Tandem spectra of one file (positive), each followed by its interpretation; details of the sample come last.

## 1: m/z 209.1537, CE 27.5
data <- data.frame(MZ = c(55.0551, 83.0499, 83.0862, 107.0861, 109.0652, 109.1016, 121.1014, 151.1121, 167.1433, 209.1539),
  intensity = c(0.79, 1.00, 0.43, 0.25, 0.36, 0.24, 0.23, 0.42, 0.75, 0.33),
  ion = c("C4H7+ (C9H14O2 lost)", "C5H7O+ (C8H14O lost)", "C6H11+ (C7H10O2 lost)", "C8H11+ (C5H10O2 lost)", "C7H9O+ (C6H12O lost)", "C8H13+ (C5H8O2 lost)", "C9H13+ (C4H8O2 lost)", "C10H15O+ (C3H6O lost)", "C11H19O+ (C2H2O lost)", "precursor"))
Composition C13H21O2+; not identified further. (p = 1.00).

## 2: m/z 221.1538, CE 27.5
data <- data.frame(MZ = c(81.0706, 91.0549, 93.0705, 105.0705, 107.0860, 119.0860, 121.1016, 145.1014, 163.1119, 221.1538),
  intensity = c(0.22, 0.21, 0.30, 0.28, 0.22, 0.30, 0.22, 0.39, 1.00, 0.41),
  ion = c("C6H9+ (C8H12O2 lost)", "C7H7+ (C7H14O2 lost)", "C7H9+ (C7H12O2 lost)", "C8H9+ (C6H12O2 lost)", "C8H11+ (C6H10O2 lost)", "C9H11+ (C5H10O2 lost)", "C9H13+ (C5H8O2 lost)", "C11H13+ (C3H8O2 lost)", "C11H15O+ (C3H6O lost)", "precursor"))
Composition C14H21O2+; not identified further. (p = 1.00).

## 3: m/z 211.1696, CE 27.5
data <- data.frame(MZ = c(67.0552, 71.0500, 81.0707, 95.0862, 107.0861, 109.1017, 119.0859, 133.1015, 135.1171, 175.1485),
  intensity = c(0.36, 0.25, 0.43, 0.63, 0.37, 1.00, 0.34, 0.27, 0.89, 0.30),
  ion = c("C5H7+ (C8H16O2 lost)", "C4H7O+ (C9H16O lost)", "C6H9+ (C7H14O2 lost)", "C7H11+ (C6H12O2 lost)", "C8H11+ (C5H12O2 lost)", "C8H13+ (C5H10O2 lost)", NA, "C10H13+ (C3H10O2 lost)", "C10H15+ (C3H8O2 lost)", "C13H19+ (2 H2O lost)"))
Composition C13H23O2+; not identified further. (p = 1.00).

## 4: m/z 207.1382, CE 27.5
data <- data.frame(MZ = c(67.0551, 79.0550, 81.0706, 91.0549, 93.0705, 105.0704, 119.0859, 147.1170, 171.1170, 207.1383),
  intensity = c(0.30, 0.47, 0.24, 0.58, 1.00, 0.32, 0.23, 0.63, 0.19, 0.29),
  ion = c("C5H7+ (C8H12O2 lost)", "C6H7+ (C7H12O2 lost)", "C6H9+ (C7H10O2 lost)", "C7H7+ (C6H12O2 lost)", "C7H9+ (C6H10O2 lost)", "C8H9+ (C5H10O2 lost)", "C9H11+ (C4H8O2 lost)", "C11H15+ (C2H4O2 lost)", "C13H15+ (2 H2O lost)", "precursor"))
Composition C13H19O2+; not identified further. (p = 1.00).

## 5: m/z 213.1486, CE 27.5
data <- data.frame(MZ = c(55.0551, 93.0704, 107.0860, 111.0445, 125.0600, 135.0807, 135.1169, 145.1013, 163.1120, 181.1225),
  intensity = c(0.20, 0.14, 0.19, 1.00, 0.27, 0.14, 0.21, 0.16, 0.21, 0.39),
  ion = c("C4H7+ (C8H14O3 lost)", "C7H9+ (C5H12O3 lost)", "C8H11+ (C4H10O3 lost)", "C6H7O2+ (C6H14O lost)", "C7H9O2+ (C5H12O lost)", "C9H11O+ (C3H10O2 lost)", "C10H15+ (C2H6O3 lost)", "C11H13+ (CH8O3 lost)", "C11H15O+ (CH6O2 lost)", "C11H17O2+ (CH4O lost)"))
Composition C12H21O3+; not identified further. (p = 1.00).

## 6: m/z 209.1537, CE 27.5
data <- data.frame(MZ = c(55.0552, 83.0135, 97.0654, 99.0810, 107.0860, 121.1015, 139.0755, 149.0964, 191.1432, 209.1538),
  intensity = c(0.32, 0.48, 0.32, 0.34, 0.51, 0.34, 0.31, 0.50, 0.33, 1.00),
  ion = c("C4H7+ (C9H14O2 lost)", "C4H3O2+ (C9H18 lost)", "C6H9O+ (C7H12O lost)", "C6H11O+ (C7H10O lost)", "C8H11+ (C5H10O2 lost)", "C9H13+ (C4H8O2 lost)", "C8H11O2+ (C5H10 lost)", "C10H13O+ (C3H8O lost)", "C13H19O+ (H2O lost)", "precursor"))
Composition C13H21O2+; not identified further. (p = 1.00).

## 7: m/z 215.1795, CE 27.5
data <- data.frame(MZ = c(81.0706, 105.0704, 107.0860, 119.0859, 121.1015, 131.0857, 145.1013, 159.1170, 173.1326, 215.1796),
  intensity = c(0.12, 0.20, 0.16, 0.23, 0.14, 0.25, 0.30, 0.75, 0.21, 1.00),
  ion = c("C6H9+ (C10H14 lost)", "C8H9+ (C8H14 lost)", "C8H11+ (C8H12 lost)", "C9H11+ (C7H12 lost)", "C9H13+ (C7H10 lost)", "C10H11+ (C6H12 lost)", "C11H13+ (C5H10 lost)", "C12H15+ (C4H8 lost)", "C13H17+ (C3H6 lost)", "precursor"))
Composition C16H23+; not identified further. (p = 1.00).

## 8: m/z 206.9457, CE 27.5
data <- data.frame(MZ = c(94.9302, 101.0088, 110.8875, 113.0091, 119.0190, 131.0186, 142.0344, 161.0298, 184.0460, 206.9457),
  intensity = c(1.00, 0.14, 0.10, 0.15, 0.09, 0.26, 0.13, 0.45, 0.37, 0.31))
Unknown.

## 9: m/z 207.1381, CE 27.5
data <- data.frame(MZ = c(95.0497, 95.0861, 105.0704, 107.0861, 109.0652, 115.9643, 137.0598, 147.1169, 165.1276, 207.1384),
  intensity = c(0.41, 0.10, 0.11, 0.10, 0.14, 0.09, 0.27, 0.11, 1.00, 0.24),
  ion = c("C6H7O+ (C7H12O lost)", "C7H11+ (C6H8O2 lost)", "C8H9+ (C5H10O2 lost)", "C8H11+ (C5H8O2 lost)", "C7H9O+ (C6H10O lost)", NA, "C8H9O2+ (C5H10 lost)", "C11H15+ (C2H4O2 lost)", "C11H17O+ (C2H2O lost)", "precursor"))
Composition C13H19O2+; not identified further. (p = 1.00).
Ranked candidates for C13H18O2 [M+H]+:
- 11% 4-Oxo-b-ionone, CC(=O)C=CC1=C(C)C(=O)CCC1(C)C
- 6% 3,5,5-trimethyl-4-[(E)-3-oxobut-1-enyl]cyclohex-2-en-1-one, CC(=O)C=CC1C(C)=CC(=O)CC1(C)C
- 83% not listed

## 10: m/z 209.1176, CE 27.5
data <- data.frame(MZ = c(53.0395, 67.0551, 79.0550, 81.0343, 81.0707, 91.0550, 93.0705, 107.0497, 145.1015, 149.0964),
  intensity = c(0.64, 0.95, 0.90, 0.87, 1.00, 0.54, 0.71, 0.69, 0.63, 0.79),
  ion = c("C4H5+ (C8H12O3 lost)", "C5H7+ (C7H10O3 lost)", "C6H7+ (C6H10O3 lost)", "C5H5O+ (C7H12O2 lost)", "C6H9+ (C6H8O3 lost)", "C7H7+ (C5H10O3 lost)", "C7H9+ (C5H8O3 lost)", "C7H7O+ (C5H10O2 lost)", "C11H13+ (CH2O2 + H2O lost)", "C10H13O+ (C2H4O2 lost)"))
Composition C12H17O3+; not identified further. (p = 1.00).

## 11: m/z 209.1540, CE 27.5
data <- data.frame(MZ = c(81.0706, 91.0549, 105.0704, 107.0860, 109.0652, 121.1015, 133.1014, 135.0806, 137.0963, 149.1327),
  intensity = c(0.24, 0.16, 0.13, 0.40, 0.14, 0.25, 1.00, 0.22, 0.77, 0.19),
  ion = c("C6H9+ (C7H12O2 lost)", "C7H7+ (C6H14O2 lost)", "C8H9+ (C5H12O2 lost)", "C8H11+ (C5H10O2 lost)", "C7H9O+ (C6H12O lost)", "C9H13+ (C4H8O2 lost)", "C10H13+ (C3H8O2 lost)", "C9H11O+ (C4H10O lost)", "C9H13O+ (C4H8O lost)", "C11H17+ (C2H4O2 lost)"))
Composition C13H21O2+; not identified further. (p = 1.00).
Ranked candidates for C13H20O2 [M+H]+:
- 35% CC1=CC(=O)CC(C)(C)C1C=CC(C)O
- 65% not listed

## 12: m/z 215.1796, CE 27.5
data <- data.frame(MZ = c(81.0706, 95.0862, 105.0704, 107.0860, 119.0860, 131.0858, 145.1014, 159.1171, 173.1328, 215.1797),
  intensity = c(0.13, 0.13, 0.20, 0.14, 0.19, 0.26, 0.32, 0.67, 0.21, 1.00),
  ion = c("C6H9+ (C10H14 lost)", "C7H11+ (C9H12 lost)", "C8H9+ (C8H14 lost)", "C8H11+ (C8H12 lost)", "C9H11+ (C7H12 lost)", "C10H11+ (C6H12 lost)", "C11H13+ (C5H10 lost)", "C12H15+ (C4H8 lost)", "C13H17+ (C3H6 lost)", "precursor"))
Composition C16H23+; not identified further. (p = 1.00).

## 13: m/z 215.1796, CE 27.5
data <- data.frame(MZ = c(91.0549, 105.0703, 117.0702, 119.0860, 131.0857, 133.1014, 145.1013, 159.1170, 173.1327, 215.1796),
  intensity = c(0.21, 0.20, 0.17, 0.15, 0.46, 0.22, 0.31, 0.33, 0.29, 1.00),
  ion = c("C7H7+ (C9H16 lost)", "C8H9+ (C8H14 lost)", "C9H9+ (C7H14 lost)", "C9H11+ (C7H12 lost)", "C10H11+ (C6H12 lost)", "C10H13+ (C6H10 lost)", "C11H13+ (C5H10 lost)", "C12H15+ (C4H8 lost)", "C13H17+ (C3H6 lost)", "precursor"))
Composition C16H23+; not identified further. (p = 1.00).

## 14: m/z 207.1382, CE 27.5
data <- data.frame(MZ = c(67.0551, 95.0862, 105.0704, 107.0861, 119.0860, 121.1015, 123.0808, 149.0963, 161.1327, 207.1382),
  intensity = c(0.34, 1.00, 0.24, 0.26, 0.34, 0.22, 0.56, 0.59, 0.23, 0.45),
  ion = c("C5H7+ (C8H12O2 lost)", "C7H11+ (C6H8O2 lost)", "C8H9+ (C5H10O2 lost)", "C8H11+ (C5H8O2 lost)", "C9H11+ (C4H8O2 lost)", "C9H13+ (C4H6O2 lost)", "C8H11O+ (C5H8O lost)", "C10H13O+ (C3H6O lost)", "C12H17+ (CH2O2 lost)", "precursor"))
Composition C13H19O2+; not identified further. (p = 1.00).
Ranked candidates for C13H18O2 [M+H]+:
- 8% 4-Oxo-b-ionone, CC(=O)C=CC1=C(C)C(=O)CCC1(C)C
- 5% 3,5,5-trimethyl-4-[(E)-3-oxobut-1-enyl]cyclohex-2-en-1-one, CC(=O)C=CC1C(C)=CC(=O)CC1(C)C
- 87% not listed

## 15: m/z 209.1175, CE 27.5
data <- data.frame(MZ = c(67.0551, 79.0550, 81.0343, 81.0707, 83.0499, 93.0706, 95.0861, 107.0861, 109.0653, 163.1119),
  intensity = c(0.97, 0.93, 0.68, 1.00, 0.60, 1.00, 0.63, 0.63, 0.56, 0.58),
  ion = c("C5H7+ (C7H10O3 lost)", "C6H7+ (C6H10O3 lost)", "C5H5O+ (C7H12O2 lost)", "C6H9+ (C6H8O3 lost)", "C5H7O+ (C7H10O2 lost)", "C7H9+ (C5H8O3 lost)", "C7H11+ (C5H6O3 lost)", "C8H11+ (C4H6O3 lost)", "C7H9O+ (C5H8O2 lost)", "C11H15O+ (CH2O2 lost)"))
Composition C12H17O3+; not identified further. (p = 1.00).

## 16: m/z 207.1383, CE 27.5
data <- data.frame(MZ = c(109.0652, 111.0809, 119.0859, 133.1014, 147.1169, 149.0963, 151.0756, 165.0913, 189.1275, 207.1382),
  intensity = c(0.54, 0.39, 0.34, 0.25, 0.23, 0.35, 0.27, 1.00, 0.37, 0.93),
  ion = c("C7H9O+ (C6H10O lost)", "C7H11O+ (C6H8O lost)", "C9H11+ (C4H8O2 lost)", "C10H13+ (C3H6O2 lost)", "C11H15+ (C2H4O2 lost)", "C10H13O+ (C3H6O lost)", "C9H11O2+ (C4H8 lost)", "C10H13O2+ (C3H6 lost)", "C13H17O+ (H2O lost)", "precursor"))
Composition C13H19O2+; not identified further. (p = 1.00).
Ranked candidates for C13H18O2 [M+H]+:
- 6% 4-Oxo-b-ionone, CC(=O)C=CC1=C(C)C(=O)CCC1(C)C
- 4% CC1=CCC2(O1)C(C)=CC(=O)CC2(C)C
- 4% 3,5,5-trimethyl-4-[(E)-3-oxobut-1-enyl]cyclohex-3-en-1-one, CC(=O)C=CC1=C(C)CC(=O)CC1(C)C
- 86% not listed

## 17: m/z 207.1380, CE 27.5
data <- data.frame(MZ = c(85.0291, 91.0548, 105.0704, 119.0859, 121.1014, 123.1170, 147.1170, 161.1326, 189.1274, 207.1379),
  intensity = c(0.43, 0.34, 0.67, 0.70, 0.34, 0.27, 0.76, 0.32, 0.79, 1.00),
  ion = c("C4H5O2+ (C9H14 lost)", "C7H7+ (C6H12O2 lost)", "C8H9+ (C5H10O2 lost)", "C9H11+ (C4H8O2 lost)", "C9H13+ (C4H6O2 lost)", "C9H15+ (C4H4O2 lost)", "C11H15+ (C2H4O2 lost)", "C12H17+ (CH2O2 lost)", "C13H17O+ (H2O lost)", "precursor"))
C13H19O2+; most likely C13H18O2 as [M+H]+. No structure assigned. (p = 0.77).
Ranked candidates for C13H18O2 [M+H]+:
- 5% CC1=CCC2(O1)C(C)=CC(=O)CC2(C)C
- 5% 4-Oxo-b-ionone, CC(=O)C=CC1=C(C)C(=O)CCC1(C)C
- 5% 3,5,5-trimethyl-4-[(E)-3-oxobut-1-enyl]cyclohex-2-en-1-one, CC(=O)C=CC1C(C)=CC(=O)CC1(C)C
- 3% C=C1C=CCC(C)(C)C1(O)C=CC(C)=O
- 82% not listed

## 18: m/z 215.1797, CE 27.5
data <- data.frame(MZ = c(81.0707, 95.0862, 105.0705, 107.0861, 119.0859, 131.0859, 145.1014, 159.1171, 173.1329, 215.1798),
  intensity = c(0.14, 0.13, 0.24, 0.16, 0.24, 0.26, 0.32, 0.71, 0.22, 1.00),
  ion = c("C6H9+ (C10H14 lost)", "C7H11+ (C9H12 lost)", "C8H9+ (C8H14 lost)", "C8H11+ (C8H12 lost)", "C9H11+ (C7H12 lost)", "C10H11+ (C6H12 lost)", "C11H13+ (C5H10 lost)", "C12H15+ (C4H8 lost)", "C13H17+ (C3H6 lost)", "precursor"))
Composition C16H23+; not identified further. (p = 1.00).

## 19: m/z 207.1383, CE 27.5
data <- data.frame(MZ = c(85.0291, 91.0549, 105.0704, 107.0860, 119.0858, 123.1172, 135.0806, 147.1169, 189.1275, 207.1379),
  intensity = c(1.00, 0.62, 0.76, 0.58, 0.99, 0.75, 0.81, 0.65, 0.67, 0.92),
  ion = c("C4H5O2+ (C9H14 lost)", "C7H7+ (C6H12O2 lost)", "C8H9+ (C5H10O2 lost)", "C8H11+ (C5H8O2 lost)", "C9H11+ (C4H8O2 lost)", "C9H15+ (C4H4O2 lost)", "C9H11O+ (C4H8O lost)", "C11H15+ (C2H4O2 lost)", "C13H17O+ (H2O lost)", "precursor"))
Composition C13H19O2+; not identified further. (p = 1.00).

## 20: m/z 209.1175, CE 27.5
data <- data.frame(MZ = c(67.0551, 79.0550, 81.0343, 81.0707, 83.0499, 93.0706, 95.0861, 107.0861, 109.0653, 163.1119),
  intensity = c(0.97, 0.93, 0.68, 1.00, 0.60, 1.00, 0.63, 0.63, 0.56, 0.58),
  ion = c("C5H7+ (C7H10O3 lost)", "C6H7+ (C6H10O3 lost)", "C5H5O+ (C7H12O2 lost)", "C6H9+ (C6H8O3 lost)", "C5H7O+ (C7H10O2 lost)", "C7H9+ (C5H8O3 lost)", "C7H11+ (C5H6O3 lost)", "C8H11+ (C4H6O3 lost)", "C7H9O+ (C5H8O2 lost)", "C11H15O+ (CH2O2 lost)"))
Composition C12H17O3+; not identified further. (p = 1.00).

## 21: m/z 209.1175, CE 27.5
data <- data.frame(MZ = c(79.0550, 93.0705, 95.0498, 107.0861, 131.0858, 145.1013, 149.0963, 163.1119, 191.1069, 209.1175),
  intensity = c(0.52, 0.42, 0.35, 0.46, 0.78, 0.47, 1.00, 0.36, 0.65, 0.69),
  ion = c("C6H7+ (C6H10O3 lost)", "C7H9+ (C5H8O3 lost)", "C6H7O+ (C6H10O2 lost)", "C8H11+ (C4H6O3 lost)", "C10H11+ (C2H6O3 lost)", "C11H13+ (CH2O2 + H2O lost)", "C10H13O+ (C2H4O2 lost)", "C11H15O+ (CH2O2 lost)", "C12H15O2+ (H2O lost)", "precursor"))
Composition C12H17O3+; not identified further. (p = 1.00).

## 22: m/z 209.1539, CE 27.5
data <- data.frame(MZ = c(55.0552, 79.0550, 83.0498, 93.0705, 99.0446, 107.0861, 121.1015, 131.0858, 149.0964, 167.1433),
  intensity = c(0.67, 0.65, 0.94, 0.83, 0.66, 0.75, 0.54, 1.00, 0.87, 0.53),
  ion = c("C4H7+ (C9H14O2 lost)", "C6H7+ (C7H14O2 lost)", "C5H7O+ (C8H14O lost)", "C7H9+ (C6H12O2 lost)", "C5H7O2+ (C8H14 lost)", "C8H11+ (C5H10O2 lost)", "C9H13+ (C4H8O2 lost)", "C10H11+ (C3H10O2 lost)", "C10H13O+ (C3H8O lost)", "C11H19O+ (C2H2O lost)"))
Composition C13H21O2+; not identified further. (p = 1.00).

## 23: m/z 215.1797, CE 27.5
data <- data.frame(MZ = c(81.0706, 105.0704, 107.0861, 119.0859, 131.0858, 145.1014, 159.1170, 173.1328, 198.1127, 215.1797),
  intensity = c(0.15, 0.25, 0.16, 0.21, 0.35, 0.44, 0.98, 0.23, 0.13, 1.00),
  ion = c("C6H9+ (C10H14 lost)", "C8H9+ (C8H14 lost)", "C8H11+ (C8H12 lost)", "C9H11+ (C7H12 lost)", "C10H11+ (C6H12 lost)", "C11H13+ (C5H10 lost)", "C12H15+ (C4H8 lost)", "C13H17+ (C3H6 lost)", NA, "precursor"))
Composition C16H23+; not identified further. (p = 1.00).

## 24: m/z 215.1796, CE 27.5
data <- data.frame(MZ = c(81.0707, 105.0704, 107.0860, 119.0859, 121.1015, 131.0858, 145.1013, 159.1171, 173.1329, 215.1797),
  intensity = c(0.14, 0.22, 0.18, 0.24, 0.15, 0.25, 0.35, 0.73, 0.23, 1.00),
  ion = c("C6H9+ (C10H14 lost)", "C8H9+ (C8H14 lost)", "C8H11+ (C8H12 lost)", "C9H11+ (C7H12 lost)", "C9H13+ (C7H10 lost)", "C10H11+ (C6H12 lost)", "C11H13+ (C5H10 lost)", "C12H15+ (C4H8 lost)", "C13H17+ (C3H6 lost)", "precursor"))
Composition C16H23+; not identified further. (p = 1.00).

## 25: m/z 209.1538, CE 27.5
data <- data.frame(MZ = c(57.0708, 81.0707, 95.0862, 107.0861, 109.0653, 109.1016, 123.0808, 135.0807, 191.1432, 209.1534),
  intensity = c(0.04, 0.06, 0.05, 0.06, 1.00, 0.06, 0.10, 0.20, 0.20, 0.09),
  ion = c("C4H9+ (C9H12O2 lost)", "C6H9+ (C7H12O2 lost)", "C7H11+ (C6H10O2 lost)", "C8H11+ (C5H10O2 lost)", "C7H9O+ (C6H12O lost)", "C8H13+ (C5H8O2 lost)", "C8H11O+ (C5H10O lost)", "C9H11O+ (C4H10O lost)", "C13H19O+ (H2O lost)", "precursor"))
C13H21O2+; most likely C13H20O2 as [M+H]+. No structure assigned. (p = 0.84).

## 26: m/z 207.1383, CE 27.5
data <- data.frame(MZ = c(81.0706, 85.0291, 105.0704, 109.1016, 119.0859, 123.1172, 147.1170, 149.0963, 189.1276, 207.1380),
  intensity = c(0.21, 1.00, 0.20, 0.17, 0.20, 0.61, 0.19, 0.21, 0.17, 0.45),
  ion = c("C6H9+ (C7H10O2 lost)", "C4H5O2+ (C9H14 lost)", "C8H9+ (C5H10O2 lost)", "C8H13+ (C5H6O2 lost)", "C9H11+ (C4H8O2 lost)", "C9H15+ (C4H4O2 lost)", "C11H15+ (C2H4O2 lost)", "C10H13O+ (C3H6O lost)", "C13H17O+ (H2O lost)", "precursor"))
Composition C13H19O2+; not identified further. (p = 0.99).

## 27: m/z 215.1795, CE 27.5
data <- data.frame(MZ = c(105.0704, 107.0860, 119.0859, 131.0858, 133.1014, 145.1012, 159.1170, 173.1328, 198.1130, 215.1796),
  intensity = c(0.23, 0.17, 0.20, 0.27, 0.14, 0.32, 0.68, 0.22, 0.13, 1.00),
  ion = c("C8H9+ (C8H14 lost)", "C8H11+ (C8H12 lost)", "C9H11+ (C7H12 lost)", "C10H11+ (C6H12 lost)", "C10H13+ (C6H10 lost)", "C11H13+ (C5H10 lost)", "C12H15+ (C4H8 lost)", "C13H17+ (C3H6 lost)", NA, "precursor"))
Composition C16H23+; not identified further. (p = 1.00).

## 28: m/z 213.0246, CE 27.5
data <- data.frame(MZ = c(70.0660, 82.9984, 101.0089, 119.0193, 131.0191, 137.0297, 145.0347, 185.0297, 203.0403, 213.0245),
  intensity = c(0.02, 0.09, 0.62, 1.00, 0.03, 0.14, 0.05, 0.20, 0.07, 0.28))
No annotation.

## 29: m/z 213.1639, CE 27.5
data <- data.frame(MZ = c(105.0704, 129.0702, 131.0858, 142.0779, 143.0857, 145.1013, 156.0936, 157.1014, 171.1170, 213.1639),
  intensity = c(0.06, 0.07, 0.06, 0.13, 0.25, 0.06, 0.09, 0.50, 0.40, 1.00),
  ion = c("C8H9+ (C8H12 lost)", "C10H9+ (C6H12 lost)", "C10H11+ (C6H10 lost)", "C11H10+•", "C11H11+ (C5H10 lost)", "C11H13+ (C5H8 lost)", "C12H12+•", "C12H13+ (C4H8 lost)", "C13H15+ (C3H6 lost)", "precursor"))
Composition C16H21+; not identified further. (p = 1.00).

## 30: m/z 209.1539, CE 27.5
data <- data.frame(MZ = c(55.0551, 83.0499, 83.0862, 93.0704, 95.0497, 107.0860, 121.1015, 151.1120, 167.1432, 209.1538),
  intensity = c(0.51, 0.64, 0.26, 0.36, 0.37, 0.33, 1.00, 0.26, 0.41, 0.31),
  ion = c("C4H7+ (C9H14O2 lost)", "C5H7O+ (C8H14O lost)", "C6H11+ (C7H10O2 lost)", "C7H9+ (C6H12O2 lost)", "C6H7O+ (C7H14O lost)", "C8H11+ (C5H10O2 lost)", "C9H13+ (C4H8O2 lost)", "C10H15O+ (C3H6O lost)", "C11H19O+ (C2H2O lost)", "precursor"))
Composition C13H21O2+; not identified further. (p = 1.00).

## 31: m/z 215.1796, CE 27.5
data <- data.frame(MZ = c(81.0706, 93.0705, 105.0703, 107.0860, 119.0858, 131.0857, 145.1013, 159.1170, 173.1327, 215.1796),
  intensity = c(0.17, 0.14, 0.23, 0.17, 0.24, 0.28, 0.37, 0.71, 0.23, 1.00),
  ion = c("C6H9+ (C10H14 lost)", "C7H9+ (C9H14 lost)", "C8H9+ (C8H14 lost)", "C8H11+ (C8H12 lost)", "C9H11+ (C7H12 lost)", "C10H11+ (C6H12 lost)", "C11H13+ (C5H10 lost)", "C12H15+ (C4H8 lost)", "C13H17+ (C3H6 lost)", "precursor"))
Composition C16H23+; not identified further. (p = 1.00).

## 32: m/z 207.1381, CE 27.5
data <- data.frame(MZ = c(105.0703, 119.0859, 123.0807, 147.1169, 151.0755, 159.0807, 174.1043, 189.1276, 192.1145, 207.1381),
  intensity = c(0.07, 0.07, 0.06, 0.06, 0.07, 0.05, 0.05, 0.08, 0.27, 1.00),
  ion = c("C8H9+ (C5H10O2 lost)", "C9H11+ (C4H8O2 lost)", "C8H11O+ (C5H8O lost)", "C11H15+ (C2H4O2 lost)", "C9H11O2+ (C4H8 lost)", "C11H11O+ (C2H8O lost)", "C12H14O+•", "C13H17O+ (H2O lost)", "C12H16O2+•", "precursor"))
Composition C13H19O2+; not identified further. (p = 1.00).

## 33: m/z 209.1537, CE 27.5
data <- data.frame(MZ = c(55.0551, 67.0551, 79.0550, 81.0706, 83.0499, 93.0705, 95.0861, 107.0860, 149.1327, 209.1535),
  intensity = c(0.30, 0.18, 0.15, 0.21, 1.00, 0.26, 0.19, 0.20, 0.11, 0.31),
  ion = c("C4H7+ (C9H14O2 lost)", "C5H7+ (C8H14O2 lost)", "C6H7+ (C7H14O2 lost)", "C6H9+ (C7H12O2 lost)", "C5H7O+ (C8H14O lost)", "C7H9+ (C6H12O2 lost)", "C7H11+ (C6H10O2 lost)", "C8H11+ (C5H10O2 lost)", "C11H17+ (C2H4O2 lost)", "precursor"))
Composition C13H21O2+; not identified further. (p = 1.00).

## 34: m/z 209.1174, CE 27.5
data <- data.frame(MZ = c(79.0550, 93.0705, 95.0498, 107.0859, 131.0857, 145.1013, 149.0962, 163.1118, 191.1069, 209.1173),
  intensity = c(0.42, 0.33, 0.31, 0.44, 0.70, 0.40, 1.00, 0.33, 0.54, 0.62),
  ion = c("C6H7+ (C6H10O3 lost)", "C7H9+ (C5H8O3 lost)", "C6H7O+ (C6H10O2 lost)", "C8H11+ (C4H6O3 lost)", "C10H11+ (C2H6O3 lost)", "C11H13+ (CH2O2 + H2O lost)", "C10H13O+ (C2H4O2 lost)", "C11H15O+ (CH2O2 lost)", "C12H15O2+ (H2O lost)", "precursor"))
Composition C12H17O3+; not identified further. (p = 1.00).

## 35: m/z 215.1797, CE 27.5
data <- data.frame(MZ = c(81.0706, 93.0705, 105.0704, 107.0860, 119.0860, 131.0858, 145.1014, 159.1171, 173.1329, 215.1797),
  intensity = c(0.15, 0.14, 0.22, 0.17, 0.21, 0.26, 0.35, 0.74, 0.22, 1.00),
  ion = c("C6H9+ (C10H14 lost)", "C7H9+ (C9H14 lost)", "C8H9+ (C8H14 lost)", "C8H11+ (C8H12 lost)", "C9H11+ (C7H12 lost)", "C10H11+ (C6H12 lost)", "C11H13+ (C5H10 lost)", "C12H15+ (C4H8 lost)", "C13H17+ (C3H6 lost)", "precursor"))
Composition C16H23+; not identified further. (p = 1.00).

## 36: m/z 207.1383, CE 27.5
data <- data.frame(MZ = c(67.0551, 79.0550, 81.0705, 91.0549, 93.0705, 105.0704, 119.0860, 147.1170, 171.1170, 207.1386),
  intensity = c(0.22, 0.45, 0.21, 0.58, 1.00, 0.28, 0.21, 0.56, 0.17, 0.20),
  ion = c("C5H7+ (C8H12O2 lost)", "C6H7+ (C7H12O2 lost)", "C6H9+ (C7H10O2 lost)", "C7H7+ (C6H12O2 lost)", "C7H9+ (C6H10O2 lost)", "C8H9+ (C5H10O2 lost)", "C9H11+ (C4H8O2 lost)", "C11H15+ (C2H4O2 lost)", "C13H15+ (2 H2O lost)", "precursor"))
Composition C13H19O2+; not identified further. (p = 1.00).

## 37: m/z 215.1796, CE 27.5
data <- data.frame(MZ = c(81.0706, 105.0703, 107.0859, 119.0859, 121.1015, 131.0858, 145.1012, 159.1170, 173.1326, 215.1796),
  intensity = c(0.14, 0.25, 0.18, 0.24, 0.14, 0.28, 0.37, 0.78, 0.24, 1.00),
  ion = c("C6H9+ (C10H14 lost)", "C8H9+ (C8H14 lost)", "C8H11+ (C8H12 lost)", "C9H11+ (C7H12 lost)", "C9H13+ (C7H10 lost)", "C10H11+ (C6H12 lost)", "C11H13+ (C5H10 lost)", "C12H15+ (C4H8 lost)", "C13H17+ (C3H6 lost)", "precursor"))
Composition C16H23+; not identified further. (p = 1.00).

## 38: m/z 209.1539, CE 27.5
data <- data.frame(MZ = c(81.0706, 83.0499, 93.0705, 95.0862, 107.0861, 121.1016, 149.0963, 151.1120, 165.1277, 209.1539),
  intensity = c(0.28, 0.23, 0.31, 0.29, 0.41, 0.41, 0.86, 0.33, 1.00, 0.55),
  ion = c("C6H9+ (C7H12O2 lost)", "C5H7O+ (C8H14O lost)", "C7H9+ (C6H12O2 lost)", "C7H11+ (C6H10O2 lost)", "C8H11+ (C5H10O2 lost)", "C9H13+ (C4H8O2 lost)", "C10H13O+ (C3H8O lost)", "C10H15O+ (C3H6O lost)", "C11H17O+ (C2H4O lost)", "precursor"))
Composition C13H21O2+; not identified further. (p = 1.00).

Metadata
Species named by the depositors: Lycium chinense
Mass spectrometer: Q Exactive
Data set: Reference metabolome of Lycium chinense, several tissues, redundant spectra removed
